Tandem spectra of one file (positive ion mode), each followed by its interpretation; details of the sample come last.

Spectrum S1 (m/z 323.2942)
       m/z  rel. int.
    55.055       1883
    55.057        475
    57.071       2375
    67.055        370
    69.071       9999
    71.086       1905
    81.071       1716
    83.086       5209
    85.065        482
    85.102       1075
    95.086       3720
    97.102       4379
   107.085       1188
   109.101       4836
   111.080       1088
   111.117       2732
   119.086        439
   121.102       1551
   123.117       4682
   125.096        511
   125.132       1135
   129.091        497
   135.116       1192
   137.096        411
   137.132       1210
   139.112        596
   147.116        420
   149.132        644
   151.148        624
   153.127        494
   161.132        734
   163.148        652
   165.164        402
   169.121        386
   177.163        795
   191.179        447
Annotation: Composition C21H39O2+; not identified further. (p = 0.97). It comes off at 6.0 min.
Fragment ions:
  55.055 = C4H7+
  57.071 = C4H9+
  69.071 = C5H9+
  71.086 = C5H11+
  81.071 = C6H9+
  83.086 = C6H11+
  85.065 = C5H9O+
  85.102 = C6H13+
  95.086 = C7H11+
  97.102 = C7H13+
  107.085 = C8H11+
  109.101 = C8H13+
  111.080 = C7H11O+
  111.117 = C8H15+
  119.086 = C9H11+
  121.102 = C9H13+
  123.117 = C9H15+
  125.096 = C8H13O+
  125.132 = C9H17+
  129.091 = C7H13O2+
  135.116 = C10H15+
  137.096 = C9H13O+
  137.132 = C10H17+
  139.112 = C9H15O+
  149.132 = C11H17+
  151.148 = C11H19+
  153.127 = C10H17O+
  161.132 = C12H17+
  163.148 = C12H19+
  165.164 = C12H21+
  191.179 = C14H23+

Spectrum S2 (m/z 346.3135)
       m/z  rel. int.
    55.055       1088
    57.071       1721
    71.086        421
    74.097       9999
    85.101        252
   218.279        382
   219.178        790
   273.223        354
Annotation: No annotation. It comes off at 6.0 min.

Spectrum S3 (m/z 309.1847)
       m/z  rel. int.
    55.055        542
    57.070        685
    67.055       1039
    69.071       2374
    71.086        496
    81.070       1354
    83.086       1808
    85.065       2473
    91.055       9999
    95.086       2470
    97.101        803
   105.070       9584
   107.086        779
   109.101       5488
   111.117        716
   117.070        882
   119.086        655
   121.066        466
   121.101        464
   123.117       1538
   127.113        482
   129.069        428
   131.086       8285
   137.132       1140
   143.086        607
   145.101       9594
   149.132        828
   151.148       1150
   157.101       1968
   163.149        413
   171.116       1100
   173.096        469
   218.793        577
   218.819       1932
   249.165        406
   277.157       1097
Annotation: Composition C21H25O2+; not identified further. (p = 1.00). It comes off at 6.0 min.
Fragment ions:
  55.055 = C4H7+
  57.070 = C4H9+
  67.055 = C5H7+
  69.071 = C5H9+
  71.086 = C5H11+
  81.070 = C6H9+
  83.086 = C6H11+
  85.065 = C5H9O+
  91.055 = C7H7+
  95.086 = C7H11+
  97.101 = C7H13+
  105.070 = C8H9+
  107.086 = C8H11+
  109.101 = C8H13+
  111.117 = C8H15+
  117.070 = C9H9+
  119.086 = C9H11+
  121.066 = C8H9O+
  121.101 = C9H13+
  123.117 = C9H15+
  127.113 = C8H15O+
  129.069 = C10H9+
  131.086 = C10H11+
  137.132 = C10H17+
  143.086 = C11H11+
  145.101 = C11H13+
  149.132 = C11H17+
  151.148 = C11H19+
  157.101 = C12H13+
  163.149 = C12H19+
  171.116 = C13H15+
  173.096 = C12H13O+
  249.165 = C19H21+ (loss of C2H4O2)

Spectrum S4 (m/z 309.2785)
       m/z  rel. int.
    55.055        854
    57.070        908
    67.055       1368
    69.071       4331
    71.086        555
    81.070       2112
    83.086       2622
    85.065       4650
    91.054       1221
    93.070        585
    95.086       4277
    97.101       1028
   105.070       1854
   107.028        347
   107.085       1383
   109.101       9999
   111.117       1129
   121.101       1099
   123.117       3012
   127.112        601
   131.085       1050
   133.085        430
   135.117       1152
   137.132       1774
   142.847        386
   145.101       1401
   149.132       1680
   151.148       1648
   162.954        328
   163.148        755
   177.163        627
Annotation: Composition C20H37O2+; not identified further. (p = 1.00). It comes off at 6.0 min.
Fragment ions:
  55.055 = C4H7+
  57.070 = C4H9+
  67.055 = C5H7+
  69.071 = C5H9+
  71.086 = C5H11+
  81.070 = C6H9+
  83.086 = C6H11+
  85.065 = C5H9O+
  91.054 = C7H7+
  93.070 = C7H9+
  95.086 = C7H11+
  97.101 = C7H13+
  105.070 = C8H9+
  107.085 = C8H11+
  109.101 = C8H13+
  111.117 = C8H15+
  121.101 = C9H13+
  123.117 = C9H15+
  127.112 = C8H15O+
  131.085 = C10H11+
  135.117 = C10H15+
  137.132 = C10H17+
  145.101 = C11H13+
  149.132 = C11H17+
  151.148 = C11H19+
  163.148 = C12H19+
  177.163 = C13H21+

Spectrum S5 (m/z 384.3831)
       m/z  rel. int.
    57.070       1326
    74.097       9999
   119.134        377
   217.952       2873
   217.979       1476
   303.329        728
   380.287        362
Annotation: Composition C24H50NO2+; not identified further. (p = 0.97). It comes off at 6.1 min.
Fragment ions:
  57.070 = C4H9+
  74.097 = C4H12N+

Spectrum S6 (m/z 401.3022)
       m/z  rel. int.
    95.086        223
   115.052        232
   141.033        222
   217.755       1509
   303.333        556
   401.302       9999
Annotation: Unassigned. It comes off at 6.1 min.

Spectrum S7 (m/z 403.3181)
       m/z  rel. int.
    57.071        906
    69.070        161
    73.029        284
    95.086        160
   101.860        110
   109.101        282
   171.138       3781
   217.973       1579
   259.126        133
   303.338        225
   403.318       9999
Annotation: Composition C24H44NaO3+; not identified further. This ion alone may not settle the call. (p = 0.92). It comes off at 6.2 min.
Fragment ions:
  57.071 = C4H9+
  69.070 = C5H9+
  73.029 = C3H5O2+
  95.086 = C7H11+
  109.101 = C8H13+
  171.138 = C10H19O2+
  403.318 = C24H44NaO3+ precursor

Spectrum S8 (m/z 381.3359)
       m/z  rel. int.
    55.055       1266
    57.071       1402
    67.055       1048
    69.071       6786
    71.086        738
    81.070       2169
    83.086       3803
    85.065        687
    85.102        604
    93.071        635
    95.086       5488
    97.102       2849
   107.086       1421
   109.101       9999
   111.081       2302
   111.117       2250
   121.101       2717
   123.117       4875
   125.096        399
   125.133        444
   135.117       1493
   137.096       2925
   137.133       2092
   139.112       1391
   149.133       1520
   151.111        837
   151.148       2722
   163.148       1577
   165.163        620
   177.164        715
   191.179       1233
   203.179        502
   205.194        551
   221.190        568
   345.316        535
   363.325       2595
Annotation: Composition C24H45O3+; not identified further. (p = 0.94). It comes off at 6.2 min.
Fragment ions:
  55.055 = C4H7+
  57.071 = C4H9+
  67.055 = C5H7+
  69.071 = C5H9+
  71.086 = C5H11+
  81.070 = C6H9+
  83.086 = C6H11+
  85.065 = C5H9O+
  85.102 = C6H13+
  93.071 = C7H9+
  95.086 = C7H11+
  97.102 = C7H13+
  107.086 = C8H11+
  109.101 = C8H13+
  111.081 = C7H11O+
  111.117 = C8H15+
  121.101 = C9H13+
  123.117 = C9H15+
  125.133 = C9H17+
  135.117 = C10H15+
  137.096 = C9H13O+
  137.133 = C10H17+
  139.112 = C9H15O+
  149.133 = C11H17+
  151.111 = C10H15O+
  151.148 = C11H19+
  163.148 = C12H19+
  165.163 = C12H21+
  177.164 = C13H21+
  191.179 = C14H23+
  203.179 = C15H23+
  221.190 = C15H25O+
  345.316 = C24H41O+ (loss of 2 H2O)
  363.325 = C24H43O2+ (loss of H2O)

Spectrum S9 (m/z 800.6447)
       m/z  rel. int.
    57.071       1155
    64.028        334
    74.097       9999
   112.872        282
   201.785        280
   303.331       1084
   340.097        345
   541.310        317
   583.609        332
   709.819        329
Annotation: Unassigned. It comes off at 6.3 min.

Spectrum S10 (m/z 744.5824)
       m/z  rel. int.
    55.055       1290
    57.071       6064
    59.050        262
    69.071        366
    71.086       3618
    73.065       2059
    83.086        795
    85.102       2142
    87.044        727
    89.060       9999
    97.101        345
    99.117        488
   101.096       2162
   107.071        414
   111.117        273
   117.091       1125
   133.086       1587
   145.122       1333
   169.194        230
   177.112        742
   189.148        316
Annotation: Likely formula C38H78O12 ([M+NH4]+, ion C38H82NO12+). (p = 0.96). It comes off at 6.3 min.
Candidates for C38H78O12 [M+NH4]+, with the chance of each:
  CCCCCCCCCCCCCCCCOCCOCCOCCOCCOCCOCCOCCOCCOCCOCCOCCO (0.44)
  none of these (0.56)
Fragment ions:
  55.055 = C4H7+
  57.071 = C4H9+
  71.086 = C5H11+
  73.065 = C4H9O+
  83.086 = C6H11+
  85.102 = C6H13+
  87.044 = C4H7O2+
  89.060 = C4H9O2+
  99.117 = C7H15+
  101.096 = C6H13O+
  107.071 = C4H11O3+
  117.091 = C6H13O2+
  133.086 = C6H13O3+
  145.122 = C8H17O2+
  177.112 = C8H17O4+

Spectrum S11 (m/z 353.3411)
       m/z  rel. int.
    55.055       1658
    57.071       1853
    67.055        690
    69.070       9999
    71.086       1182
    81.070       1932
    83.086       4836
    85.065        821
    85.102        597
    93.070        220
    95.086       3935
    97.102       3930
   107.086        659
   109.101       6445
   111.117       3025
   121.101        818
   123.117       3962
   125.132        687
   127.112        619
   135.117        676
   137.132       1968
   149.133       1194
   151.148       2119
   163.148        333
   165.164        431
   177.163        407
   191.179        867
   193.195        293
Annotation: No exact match. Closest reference: FA 22:1 ([M+H]+ 339.3258), shifted by +14.0157 (+CH2). That gives C23H44O2 ([M+H]+). Likely change: one more CH2 (methylated form or homolog). It comes off at 6.3 min.
Fragment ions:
  55.055 = C4H7+
  57.071 = C4H9+
  67.055 = C5H7+
  69.070 = C5H9+
  71.086 = C5H11+
  81.070 = C6H9+
  83.086 = C6H11+
  85.065 = C5H9O+
  85.102 = C6H13+
  93.070 = C7H9+
  95.086 = C7H11+
  97.102 = C7H13+
  107.086 = C8H11+
  109.101 = C8H13+
  111.117 = C8H15+
  121.101 = C9H13+
  123.117 = C9H15+
  125.132 = C9H17+
  127.112 = C8H15O+
  135.117 = C10H15+
  137.132 = C10H17+
  149.133 = C11H17+
  151.148 = C11H19+
  163.148 = C12H19+
  165.164 = C12H21+
  177.163 = C13H21+
  191.179 = C14H23+

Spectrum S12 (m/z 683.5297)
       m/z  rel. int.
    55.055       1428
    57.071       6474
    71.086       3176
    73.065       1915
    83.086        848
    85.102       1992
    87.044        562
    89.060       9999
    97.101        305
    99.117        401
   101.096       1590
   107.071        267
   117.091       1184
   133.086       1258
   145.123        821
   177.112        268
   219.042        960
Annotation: Composition C36H75O11+; not identified further. (p = 0.95). It comes off at 6.3 min.
Fragment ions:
  55.055 = C4H7+
  57.071 = C4H9+
  71.086 = C5H11+
  73.065 = C4H9O+
  83.086 = C6H11+
  85.102 = C6H13+
  87.044 = C4H7O2+
  89.060 = C4H9O2+
  99.117 = C7H15+
  101.096 = C6H13O+
  117.091 = C6H13O2+
  133.086 = C6H13O3+
  145.123 = C8H17O2+

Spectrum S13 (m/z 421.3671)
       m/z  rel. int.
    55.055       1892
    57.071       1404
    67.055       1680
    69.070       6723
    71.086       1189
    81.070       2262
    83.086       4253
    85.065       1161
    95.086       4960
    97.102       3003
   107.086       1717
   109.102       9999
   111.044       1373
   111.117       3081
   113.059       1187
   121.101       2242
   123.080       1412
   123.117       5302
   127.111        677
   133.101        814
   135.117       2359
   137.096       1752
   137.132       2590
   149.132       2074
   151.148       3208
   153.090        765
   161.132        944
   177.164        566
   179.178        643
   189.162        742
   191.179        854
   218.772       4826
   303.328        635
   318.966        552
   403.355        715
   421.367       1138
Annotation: Composition C27H49O3+; not identified further. (p = 0.98). It comes off at 6.3 min.
Fragment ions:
  55.055 = C4H7+
  57.071 = C4H9+
  67.055 = C5H7+
  69.070 = C5H9+
  71.086 = C5H11+
  81.070 = C6H9+
  83.086 = C6H11+
  85.065 = C5H9O+
  95.086 = C7H11+
  97.102 = C7H13+
  107.086 = C8H11+
  109.102 = C8H13+
  111.044 = C6H7O2+
  111.117 = C8H15+
  113.059 = C6H9O2+
  121.101 = C9H13+
  123.080 = C8H11O+
  123.117 = C9H15+
  127.111 = C8H15O+
  133.101 = C10H13+
  135.117 = C10H15+
  137.096 = C9H13O+
  137.132 = C10H17+
  149.132 = C11H17+
  151.148 = C11H19+
  153.090 = C9H13O2+
  161.132 = C12H17+
  177.164 = C13H21+
  191.179 = C14H23+
  421.367 = C27H49O3+ precursor

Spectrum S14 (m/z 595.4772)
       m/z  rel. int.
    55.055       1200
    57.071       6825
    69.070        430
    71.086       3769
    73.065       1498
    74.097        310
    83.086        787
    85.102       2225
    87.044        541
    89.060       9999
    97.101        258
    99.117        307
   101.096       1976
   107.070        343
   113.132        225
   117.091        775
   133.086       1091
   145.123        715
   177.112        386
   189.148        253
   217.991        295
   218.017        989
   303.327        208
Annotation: Composition C32H67O9+; not identified further. (p = 1.00). It comes off at 6.3 min.
Fragment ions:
  55.055 = C4H7+
  57.071 = C4H9+
  69.070 = C5H9+
  71.086 = C5H11+
  73.065 = C4H9O+
  83.086 = C6H11+
  85.102 = C6H13+
  87.044 = C4H7O2+
  101.096 = C6H13O+
  117.091 = C6H13O2+
  145.123 = C8H17O2+

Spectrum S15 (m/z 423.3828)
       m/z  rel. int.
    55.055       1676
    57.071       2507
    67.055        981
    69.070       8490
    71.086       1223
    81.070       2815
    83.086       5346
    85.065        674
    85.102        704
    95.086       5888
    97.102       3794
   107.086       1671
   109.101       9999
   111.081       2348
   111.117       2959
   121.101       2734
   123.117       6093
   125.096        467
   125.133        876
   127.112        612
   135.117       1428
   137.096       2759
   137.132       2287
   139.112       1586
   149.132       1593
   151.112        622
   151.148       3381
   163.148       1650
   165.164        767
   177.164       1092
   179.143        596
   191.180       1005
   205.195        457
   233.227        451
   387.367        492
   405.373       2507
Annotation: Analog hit: MG 18:1 | [M+H-H2O]+ | delta +84.0939 | +C6H12. That gives C27H51O3+. Suggests C6H12 more (longer chain). The link is tentative. It comes off at 6.4 min.
Fragment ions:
  55.055 = C4H7+
  57.071 = C4H9+
  67.055 = C5H7+
  69.070 = C5H9+
  71.086 = C5H11+
  81.070 = C6H9+
  83.086 = C6H11+
  85.065 = C5H9O+
  85.102 = C6H13+
  95.086 = C7H11+
  97.102 = C7H13+
  107.086 = C8H11+
  109.101 = C8H13+
  111.081 = C7H11O+
  111.117 = C8H15+
  121.101 = C9H13+
  123.117 = C9H15+
  135.117 = C10H15+
  137.132 = C10H17+
  149.132 = C11H17+
  151.148 = C11H19+
  163.148 = C12H19+
  165.164 = C12H21+
  177.164 = C13H21+
  191.180 = C14H23+
  205.195 = C15H25+
  233.227 = C17H29+
  405.373 = C27H49O2+ (loss of H2O)

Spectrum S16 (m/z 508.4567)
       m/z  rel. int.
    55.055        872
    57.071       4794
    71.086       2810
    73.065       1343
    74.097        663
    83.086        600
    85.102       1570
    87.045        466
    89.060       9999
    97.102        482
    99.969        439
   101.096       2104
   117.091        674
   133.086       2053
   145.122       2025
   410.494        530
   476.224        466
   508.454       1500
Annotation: Likely formula C28H58O6 ([M+NH4]+, ion C28H62NO6+). (p = 0.91). It comes off at 6.4 min.
Candidates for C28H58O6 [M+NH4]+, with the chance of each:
  2-[2-[2-[2-(2-octadecoxyethoxy)ethoxy]ethoxy]ethoxy]ethanol, CCCCCCCCCCCCCCCCCCOCCOCCOCCOCCOCCO (0.49)
  none of these (0.51)
Fragment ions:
  55.055 = C4H7+
  57.071 = C4H9+
  71.086 = C5H11+
  73.065 = C4H9O+
  83.086 = C6H11+
  85.102 = C6H13+
  87.045 = C4H7O2+
  97.102 = C7H13+
  101.096 = C6H13O+
  117.091 = C6H13O2+
  145.122 = C8H17O2+
  508.454 = C28H62NO6+ precursor

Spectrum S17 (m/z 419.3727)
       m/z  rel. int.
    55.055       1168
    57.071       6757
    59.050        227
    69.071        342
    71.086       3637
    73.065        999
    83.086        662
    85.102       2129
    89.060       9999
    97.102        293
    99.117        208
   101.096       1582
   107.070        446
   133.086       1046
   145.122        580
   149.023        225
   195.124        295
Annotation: Likely formula C24H50O5 ([M+H]+, ion C24H51O5+). Likely class: Organooxygen compounds. (p = 0.96). It comes off at 6.4 min.
Candidates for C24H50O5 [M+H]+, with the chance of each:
  2-[2-[2-(2-hexadecoxyethoxy)ethoxy]ethoxy]ethanol, CCCCCCCCCCCCCCCCOCCOCCOCCOCCO (0.49)
  none of these (0.51)
Fragment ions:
  55.055 = C4H7+
  57.071 = C4H9+
  71.086 = C5H11+
  73.065 = C4H9O+
  83.086 = C6H11+
  85.102 = C6H13+
  101.096 = C6H13O+
  107.070 = C4H11O3+
  145.122 = C8H17O2+

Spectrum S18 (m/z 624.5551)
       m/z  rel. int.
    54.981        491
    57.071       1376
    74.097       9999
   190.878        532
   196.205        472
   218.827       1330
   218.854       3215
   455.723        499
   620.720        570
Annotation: Not annotated. It comes off at 6.5 min.

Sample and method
Organisms in the study include: Botrytis cinerea, Bacillus subtilis
Acquired on: Q Exactive HF
Preparation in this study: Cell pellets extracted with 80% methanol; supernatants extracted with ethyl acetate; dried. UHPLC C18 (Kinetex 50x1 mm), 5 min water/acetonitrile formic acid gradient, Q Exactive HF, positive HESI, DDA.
Sample metadata: method: C18 LC-MS positive mode, Q Exactive HF, DDA
Project: Botrytis-Bacillus - Interaction
